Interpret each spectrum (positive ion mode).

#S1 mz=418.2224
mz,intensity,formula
101.0598,7,C5H9O2+
107.0492,3,
111.0441,17,C6H7O2+
116.0707,100,C5H10NO2+
129.0547,18,C6H9O3+
135.0805,48,C9H11O+
147.0652,9,C6H11O4+
173.0962,4,C12H13O+
183.1019,8,C10H15O3+
201.1122,33,C10H17O4+
209.1173,61,C12H17O3+
329.1596,3,
400.2149,5,
401.2184,9,
418.2262,6,C23H32NO6+ (precursor)
Assignment: Ion formula C23H32NO6+; adduct and structure open. Likely class: Benzene and substituted derivatives. Observed at 6.7 min.

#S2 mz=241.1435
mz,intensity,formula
81.0701,14,C6H9+
93.0700,14,C7H9+
95.0856,20,C7H11+
99.0441,16,
107.0855,100,C8H11+
119.0856,50,C9H11+
121.1012,38,C9H13+
123.0805,44,C8H11O+
125.0961,72,
135.1168,24,C10H15+
137.0961,22,C9H13O+
145.1012,26,C11H13+
147.0805,34,C10H11O+
159.1170,45,C12H15+
163.1118,84,C11H15O+
165.0911,35,C10H13O2+
177.1275,42,C12H17O+
181.1223,47,C11H17O2+
195.1380,15,
205.1224,74,C13H17O2+
223.1329,65,C13H19O3+
241.1432,41,C13H21O4+ (precursor)
Assignment: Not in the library, but it fragments like 12-hydroxyjasmonic acid (O=C(O)CC1CCC(=O)C1CC=CCCO) offset by +14.0157 = +CH2. Formula C13H20O4, [M+H]+. The link is tentative. Observed at 5.7 min.

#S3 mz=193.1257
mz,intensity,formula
83.0857,6,C6H11+
105.0370,7,C4H9OS+
105.0699,4,
111.1169,93,C8H15+
119.0856,5,
133.1013,6,
147.0806,4,
147.1170,4,
161.0795,3,
175.1152,100,C9H19OS+
193.1251,26,C9H21O2S+ (precursor)
Assignment: Ion C9H21O2S+, likely [M+H]+ of C9H20O2S; structure open. Observed at 5.4 min.
Possible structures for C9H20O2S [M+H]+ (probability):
  CCCCCC(O)CC[S+](C)[O-] (in silico): 12%
  other: 88%

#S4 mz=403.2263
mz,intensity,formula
97.1012,6,C7H13+
114.0372,4,
125.0961,100,C8H13O+
132.0478,5,C5H10NOS+
135.0804,4,C9H11O+
196.1332,71,C11H18NO2+
261.1270,5,C11H21N2O3S+
273.1631,34,C13H25N2O2S+
385.2151,29,C19H33N2O4S+
Assignment: Ion C19H35N2O5S+, likely [M+H]+ of C19H34N2O5S; structure open. Likely class: Fatty Acyls. Observed at 8.3 min.

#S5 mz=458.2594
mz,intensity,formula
87.0442,52,C4H7O2+
89.0598,38,C4H9O2+
99.0441,25,C5H7O2+
103.0390,100,C4H7O3+
113.0597,11,C6H9O2+
131.0703,9,C6H11O3+
133.0860,31,C6H13O3+
147.0652,10,C6H11O4+
177.1122,7,C8H17O4+
219.1228,8,C10H19O5+
263.1501,8,C12H23O6+
313.1438,9,
331.1548,9,
341.1391,10,
345.1340,8,
359.1497,18,
363.1446,8,
377.1222,7,
377.1604,15,
387.1439,13,
405.1552,23,
423.1694,24,
Assignment: Ion C19H40NO11+, likely [M+NH4]+ of C19H36O11; structure open. Likely class: Carboxylic acids and derivatives. Observed at 4.9 min.

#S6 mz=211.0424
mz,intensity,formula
104.0621,15,C8H8+•
107.0492,6,C7H7O+
123.0263,100,C7H7S+
151.0214,72,C8H7OS+
152.0291,5,
211.0424,5,C10H11O3S+ (precursor)
Assignment: Ion formula C10H11O3S+; adduct and structure open. Observed at 3.1 min.

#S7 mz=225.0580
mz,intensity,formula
78.9851,6,CH3O2S+
91.0543,7,C7H7+
99.0441,12,C5H7O2+
104.0621,29,C8H8+•
107.0492,6,C7H7O+
107.0855,7,C8H11+
119.0856,9,C9H11+
123.0263,100,C7H7S+
123.0804,7,C8H11O+
133.1013,6,C10H13+
137.0962,6,C9H13O+
147.0264,7,C9H7S+
147.0805,7,C10H11O+
149.0963,6,C10H13O+
151.0214,74,C8H7OS+
152.0291,10,C8H8OS+•
161.0962,7,C11H13O+
165.0911,9,C10H13O2+
179.1065,8,
207.1006,8,
207.1373,8,
225.0577,14,C11H13O3S+ (precursor)
Assignment: Ion formula C11H13O3S+; adduct and structure open. Observed at 4.4 min.

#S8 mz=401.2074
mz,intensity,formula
111.0441,7,C6H7O2+
129.0549,6,C6H9O3+
129.0660,16,C5H9N2O2+
135.0805,19,C9H11O+
147.0653,3,
173.0922,100,C7H13N2O3+
201.1120,7,C10H17O4+
267.1347,10,C13H19N2O4+
383.1958,16,C22H27N2O4+
401.2057,26,C22H29N2O5+ (precursor)
Assignment: Ion C22H29N2O5+, likely [M+H]+ of C22H28N2O5; structure open. Likely class: Benzene and substituted derivatives. Observed at 6.9 min.

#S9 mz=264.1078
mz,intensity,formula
144.0656,100,C6H10NO3+
190.0711,12,C7H12NO5+
218.1173,3,
246.1140,7,
Assignment: Tentative composition C10H18NO7+. Observed at 1.3 min.

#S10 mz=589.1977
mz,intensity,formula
81.0338,100,C5H5O+
83.0495,5,C5H7O+
85.0286,26,C4H5O2+
87.0441,6,C4H7O2+
97.0285,42,C5H5O2+
99.0442,62,C5H7O2+
103.0387,12,C4H7O3+
111.0442,10,C6H7O2+
113.0234,11,C5H5O3+
113.0598,99,C6H9O2+
115.0390,18,C5H7O3+
127.0390,40,C6H7O3+
133.0496,8,C5H9O4+
141.0548,7,C7H9O3+
143.0708,11,C7H11O3+
145.0496,27,C6H9O4+
149.0447,57,C5H9O5+
159.0654,86,C7H11O4+
211.0603,6,C10H11O5+
241.0702,19,C11H13O6+
259.0815,7,C11H15O7+
263.0770,16,C10H15O8+
Assignment: Tentative composition C22H37O18+. Observed at 1.0 min.

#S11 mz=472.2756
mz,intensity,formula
83.0494,16,C5H7O+
87.0442,55,C4H7O2+
89.0599,100,C4H9O2+
95.0493,10,C6H7O+
99.0442,48,C5H7O2+
111.0442,37,C6H7O2+
125.0598,14,C7H9O2+
129.0548,10,C6H9O3+
131.0705,11,C6H11O3+
133.0860,62,C6H13O3+
155.0704,32,C8H11O3+
173.0816,12,C8H13O4+
177.1124,11,C8H17O4+
261.1343,11,
345.1345,9,
355.1184,8,
373.1295,17,
391.1415,17,
401.1179,10,
419.1321,21,
437.1472,20,
455.2489,47,C20H39O11+
Assignment: Ion C20H42NO11+, likely [M+NH4]+ of C20H38O11; structure open. Observed at 3.8 min.
Possible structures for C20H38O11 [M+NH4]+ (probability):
  OCCOCCOCCOCCOC1COC2C(OCCOCCOCCO)COC12 (in silico): 12%
  OCCOCCOCCOCCOC=COC=COCCOCCOCCOCCO (in silico): 3%
  other: 85%

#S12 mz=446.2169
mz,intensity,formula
95.0492,3,
100.0394,7,C4H6NO2+
100.0758,6,C5H10NO+
107.0493,7,C7H7O+
126.0552,3,
135.0805,94,C9H11O+
144.0657,46,C6H10NO3+
161.0961,6,C11H13O+
173.0962,15,C12H13O+
191.1068,4,
209.1174,100,C12H17O3+
278.1389,76,C15H20NO4+
Assignment: Ion formula C24H32NO7+; adduct and structure open. Likely class: Benzene and substituted derivatives. Observed at 7.2 min.

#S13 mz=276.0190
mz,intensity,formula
163.1117,4,
172.9556,100,C7H3Cl2O+
189.9821,9,C7H6Cl2NO+
195.1381,5,
215.9980,39,C9H8Cl2NO+
258.0085,24,C11H10Cl2NO2+
Assignment: Ion C11H12Cl2NO3+, likely [M+H]+ of C11H11Cl2NO3; structure open. Observed at 6.3 min.
Possible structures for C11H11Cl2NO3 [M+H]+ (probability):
  3-[(2,4-dichlorobenzoyl)amino]butanoic acid, CC(CC(=O)O)NC(=O)c1ccc(Cl)cc1Cl: 6%
  3-[(2,6-dichlorobenzoyl)amino]butanoic acid, CC(CC(=O)O)NC(=O)c1c(Cl)cccc1Cl: 4%
  other: 90%

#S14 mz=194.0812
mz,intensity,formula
79.0544,6,C6H7+
106.0652,100,C7H8N+
107.0492,10,C7H7O+
135.0441,85,C8H7O2+
148.0757,23,C9H10NO+
152.0707,35,C8H10NO2+
Assignment: Ion C10H12NO3+, likely [M+H]+ of C10H11NO3; structure open. Likely class: Carboxylic acids and derivatives. Observed at 3.7 min.
Possible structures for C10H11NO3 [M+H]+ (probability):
  N-acetyl-alpha-phenylglycine, CC(=O)NC(C(=O)O)c1ccccc1: 50%
  other: 50%

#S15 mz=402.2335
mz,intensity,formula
83.0493,33,C5H7O+
87.0442,71,C4H7O2+
89.0598,99,C4H9O2+
99.0442,33,C5H7O2+
111.0442,100,C6H7O2+
113.0597,23,C6H9O2+
129.0548,41,C6H9O3+
133.0860,67,C6H13O3+
151.0966,22,C6H15O4+
155.0705,43,C8H11O3+
195.1230,27,C8H19O5+
303.0869,30,
303.1231,24,
321.0974,45,
331.1182,24,
339.1082,27,
349.0921,44,
349.1291,31,
367.1030,60,
367.1402,27,
385.1092,25,
385.2066,73,C16H33O10+
Assignment: Ion C16H36NO10+, likely [M+NH4]+ of C16H32O10; structure open. Likely class: Organooxygen compounds. Observed at 2.8 min.

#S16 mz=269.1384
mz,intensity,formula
93.0699,13,C7H9+
105.0699,10,C8H9+
107.0855,12,C8H11+
109.0648,12,C7H9O+
119.0856,18,C9H11+
121.1012,11,C9H13+
123.0804,10,C8H11O+
131.0856,9,C10H11+
133.1013,10,C10H13+
147.1169,11,C11H15+
159.1170,60,C12H15+
161.1326,24,C12H17+
163.1118,12,C11H15O+
165.0912,14,C10H13O2+
177.1274,29,C12H17O+
187.1118,18,C13H15O+
189.1274,22,C13H17O+
205.1224,100,C13H17O2+
223.1329,88,C13H19O3+
233.1175,10,C14H17O3+
251.1279,43,C14H19O4+
269.1367,14,C14H21O5+ (precursor)
Assignment: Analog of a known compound (CC1C(=O)OC2C1CCC1(C)C(=O)C(=O)C(O)C(C)C21); mass difference -12.0000, -C. Formula C14H20O5, [M+H]+. The scaffold is a hypothesis. Observed at 6.5 min.

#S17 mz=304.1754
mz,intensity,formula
83.0493,16,C5H7O+
85.0286,100,C4H5O2+
97.0648,11,C6H9O+
101.0598,12,C5H9O2+
111.0441,84,C6H7O2+
115.0753,12,C6H11O2+
125.0599,11,C7H9O2+
129.0547,36,C6H9O3+
143.0705,32,C7H11O3+
161.0811,33,C7H13O4+
177.0910,18,C11H13O2+
205.0858,23,C12H13O3+
209.0812,11,C11H13O4+
213.0760,26,
223.0969,38,C12H15O4+
233.0809,16,
241.1076,28,C12H17O5+
245.1027,15,C11H17O6+
251.0918,39,
251.1277,16,C14H19O4+
269.1022,54,
287.1122,23,
Assignment: Level 3: CAR 7:1;O2 | C14H25NO6 | [M+H]+. Observed at 3.1 min.

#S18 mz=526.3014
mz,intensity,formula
89.0599,7,C4H9O2+
133.0860,5,C6H13O3+
135.0806,47,C9H11O+
173.0962,13,C12H13O+
209.1174,100,C12H17O3+
341.1977,6,
Assignment: Ion C27H44NO9+, likely [M+NH4]+ of C27H40O9; structure open. Likely class: Benzene and substituted derivatives. Observed at 7.2 min.
Possible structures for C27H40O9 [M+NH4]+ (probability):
  CC(C)(c1ccc(OCC(O)CO)cc1)c1ccc(OCC(O)COCCOCCOCCO)cc1 (in silico): 16%
  other: 84%

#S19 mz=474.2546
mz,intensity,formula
87.0442,100,C4H7O2+
89.0598,70,C4H9O2+
95.0492,5,C6H7O+
99.0442,5,C5H7O2+
103.0391,45,C4H7O3+
103.0754,6,C5H11O2+
111.0441,8,C6H7O2+
113.0598,5,C6H9O2+
117.0547,73,C5H9O3+
127.0754,19,C7H11O2+
131.0703,7,C6H11O3+
133.0860,46,C6H13O3+
137.0598,4,C8H9O2+
147.0654,5,C6H11O4+
155.0706,6,C8H11O3+
157.0861,7,C8H13O3+
161.0810,8,C7H13O4+
177.1123,9,C8H17O4+
195.1225,5,C8H19O5+
375.1442,4,
421.1459,5,
439.2485,4,
Assignment: Ion C19H40NO12+, likely [M+NH4]+ of C19H36O12; structure open. Likely class: Carboxylic acids and derivatives. Observed at 4.8 min.
Possible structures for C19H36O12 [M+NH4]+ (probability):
  COC(=O)COCCOCCOCCOCCOCCOCCOCCOCC(=O)O: 46%
  other: 54%

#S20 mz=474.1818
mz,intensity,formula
75.0443,12,C3H7O2+
81.0337,86,C5H5O+
85.0285,20,C4H5O2+
87.0443,9,C4H7O2+
97.0285,26,C5H5O2+
99.0441,60,C5H7O2+
103.0391,9,C4H7O3+
111.0442,12,C6H7O2+
113.0235,11,C5H5O3+
113.0598,100,C6H9O2+
115.0391,11,C5H7O3+
127.0390,31,C6H7O3+
141.0548,9,C7H9O3+
143.0704,10,C7H11O3+
145.0498,22,C6H9O4+
149.0446,42,C5H9O5+
159.0654,84,C7H11O4+
241.0680,8,
375.1132,8,C12H23O13+
393.0755,9,
421.1214,11,
439.0846,8,
Assignment: Ion C17H32NO14+, likely [M+NH4]+ of C17H28O14; structure open. Observed at 1.0 min.

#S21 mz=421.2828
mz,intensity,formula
79.0544,4,
80.0497,8,C5H6N+
81.0701,6,C6H9+
82.0653,3,
91.0543,6,C7H7+
93.0699,6,C7H9+
94.0652,38,C6H8N+
95.0857,6,C7H11+
96.0808,4,
105.0699,6,C8H9+
107.0855,4,C8H11+
109.1013,3,
119.0856,8,C9H11+
121.1013,5,C9H13+
133.1013,6,C10H13+
142.0266,10,C2H9NO4P+
245.2268,5,C18H29+
262.2531,100,C18H32N+
280.2637,11,C18H34NO+
360.2290,4,C18H35NO4P+
386.2462,3,
Assignment: Ion C20H42N2O5P+, likely [M+H]+ of C20H41N2O5P; structure open. Likely class: Organic phosphoric acids and derivatives. Observed at 8.5 min.
Possible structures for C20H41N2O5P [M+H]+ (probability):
  CCCCCCCCCC=CCCC=CC(O)C(N)COP(=O)(O)OCCN (in silico): 16%
  other: 84%

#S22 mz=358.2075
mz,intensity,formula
81.0337,24,C5H5O+
83.0494,31,C5H7O+
85.0287,18,C4H5O2+
87.0442,81,C4H7O2+
89.0599,82,C4H9O2+
99.0441,36,C5H7O2+
111.0442,84,C6H7O2+
129.0547,48,C6H9O3+
133.0860,48,C6H13O3+
151.0966,26,C6H15O4+
155.0705,30,C8H11O3+
170.0812,22,C8H12NO3+
173.0810,18,C8H13O4+
195.1228,23,C8H19O5+
259.0963,20,
277.1077,23,
305.1028,36,
323.0769,23,
323.1141,43,
340.1034,23,
341.1275,31,
341.1811,100,C14H29O9+
Assignment: Ion formula C14H32NO9+; adduct and structure open. Observed at 2.3 min.

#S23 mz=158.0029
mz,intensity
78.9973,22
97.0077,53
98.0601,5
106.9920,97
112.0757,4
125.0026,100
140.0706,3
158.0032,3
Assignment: Unknown. Observed at 1.5 min.

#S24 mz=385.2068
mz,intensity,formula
81.0337,34,C5H5O+
83.0494,34,C5H7O+
87.0442,56,C4H7O2+
89.0598,72,C4H9O2+
95.0492,20,C6H7O+
99.0441,38,C5H7O2+
111.0442,100,C6H7O2+
113.0599,25,C6H9O2+
129.0549,19,C6H9O3+
133.0860,36,C6H13O3+
137.0598,12,C8H9O2+
151.0967,17,C6H15O4+
155.0705,48,C8H11O3+
173.0810,14,C8H13O4+
199.0966,17,C10H15O4+
321.0997,11,
350.0890,11,
350.1270,17,
367.1057,15,
367.1573,10,
368.1396,15,
385.2044,18,C16H33O10+ (precursor)
Assignment: Ion C16H33O10+, likely [M+H]+ of C16H32O10; structure open. Likely class: Organooxygen compounds. Observed at 2.7 min.

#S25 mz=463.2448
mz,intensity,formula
89.0598,3,
100.0393,4,C4H6NO2+
100.0758,3,
107.0492,4,
135.0805,62,C9H11O+
144.0656,39,C6H10NO3+
161.0960,4,C11H13O+
173.0963,11,C12H13O+
191.1066,3,
209.1173,100,C12H17O3+
278.1390,93,C15H20NO4+
446.2190,8,
Assignment: Ion C24H35N2O7+, likely [M+NH4]+ of C24H31NO7; structure open. Likely class: Benzene and substituted derivatives. Observed at 7.3 min.

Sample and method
Source given for the study: environmental samples
Instrument: Q Exactive
Study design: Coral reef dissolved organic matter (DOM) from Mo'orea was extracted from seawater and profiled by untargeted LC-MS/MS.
Setting: coral reef, Mo'orea
Material: seawater DOM (PPL extract)
Method: Q Exactive LC-MS/MS, PPL extract
Study: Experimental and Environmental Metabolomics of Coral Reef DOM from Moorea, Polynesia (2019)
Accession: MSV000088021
